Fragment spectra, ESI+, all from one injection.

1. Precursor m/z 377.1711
# dominant (> 40 %)
70.0660 [C4H8N+], 212.0920 [C10H14NO4+]
# intermediate (10–40 %)
184.0971 [C9H14NO3+], 184.1333 [C10H18NO2+], 359.1608 [C19H23N2O5+ (loss of H2O)], 138.0914 [C8H12NO+]
# minor (≤ 10 %)
115.0394 [C5H7O3+], 120.0810 [C8H10N+], 166.0868
Assignment: Likely formula C19H24N2O6 ([M+H]+, ion C19H25N2O6+). Likely class: Carboxylic acids and derivatives. Retention time: 2.1 min.
Ranked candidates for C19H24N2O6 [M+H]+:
- O=C(O)CCCC(=O)N1CCCC1C(=O)NC(Cc1ccccc1)C(=O)O (in silico), p=0.14
- something else, p=0.86

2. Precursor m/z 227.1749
# dominant (> 40 %)
86.0969 [C5H12N+], 227.1749 [C12H23N2O2+ (precursor)]
# intermediate (10–40 %)
182.1536 [C11H20NO+ (loss of CH3NO)], 114.0915 [C6H12NO+], 154.1587 [C10H20N+ (loss of C2H3NO2)], 199.1801 [C11H23N2O+ (loss of CO)]
# minor (≤ 10 %)
72.0451 [C3H6NO+], 212.0574, 98.0968 [C6H12N+], 121.0648, 199.0863
Assignment: Composition C12H23N2O2+; not identified further. Likely class: Carboxylic acids and derivatives. Retention time: 2.2 min.

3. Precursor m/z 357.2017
# dominant (> 40 %)
70.0659 [C4H8N+], 226.1072 [C11H16NO4+], 339.1909 [C17H27N2O5+ (loss of H2O)]
# intermediate (10–40 %)
198.1121 [C10H16NO3+], 152.1068 [C9H14NO+]
# minor (≤ 10 %)
129.0548 [C6H9O3+], 180.1022 [C10H14NO2+], 226.1291, 339.2290, 83.0498, 357.2014 [C17H29N2O6+ (precursor)], 86.0972, 101.0603
Assignment: Likely formula C17H28N2O6 ([M+H]+, ion C17H29N2O6+). Likely class: Carboxylic acids and derivatives. Retention time: 2.1 min.

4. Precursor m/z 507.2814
# dominant (> 40 %)
120.0809 [C8H10N+], 507.2811 [C25H39N4O7+ (precursor)], 86.0970 [C5H12N+], 235.1076 [C12H15N2O3+]
# intermediate (10–40 %)
229.1176 [C10H17N2O4+], 376.1862 [C19H26N3O5+], 348.1910 [C18H26N3O4+], 279.1704 [C15H23N2O3+]
# minor (≤ 10 %)
263.1015, 394.1960 [C19H28N3O6+], 186.9725, 401.7528, 88.0097, 154.1582, 66.9456
Assignment: Likely formula C25H38N4O7 ([M+H]+, ion C25H39N4O7+). Retention time: 2.1 min.

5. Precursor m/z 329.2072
# dominant (> 40 %)
170.1175 [C9H16NO2+], 329.2073 [C16H29N2O5+ (precursor)], 68.0503 [C4H6N+]
# intermediate (10–40 %)
86.0970 [C5H12N+], 124.1123 [C8H14N+], 132.1018 [C6H14NO2+], 126.1279 [C8H16N+]
# minor (≤ 10 %)
83.0861 [C6H11+], 69.0706 [C5H9+], 283.2014 [C15H27N2O3+ (loss of CH2O2)], 228.1590 [C12H22NO3+], 120.0807, 164.0710, 114.0555, 70.0660, 183.9069, 97.1013, 216.1234, 152.1065, 285.2175
Assignment: Likely formula C16H28N2O5 ([M+H]+, ion C16H29N2O5+). Likely class: Carboxylic acids and derivatives. Retention time: 2.1 min.

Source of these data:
Mass spectrometer: Q Exactive Focus
Study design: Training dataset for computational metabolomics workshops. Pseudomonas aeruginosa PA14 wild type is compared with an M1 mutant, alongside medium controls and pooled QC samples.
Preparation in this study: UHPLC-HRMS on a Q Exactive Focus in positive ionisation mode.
Run type: pooled QC
Method: UHPLC-HRMS Q Exactive Focus positive mode
Title: PA M1 PA14 dataset workshop material
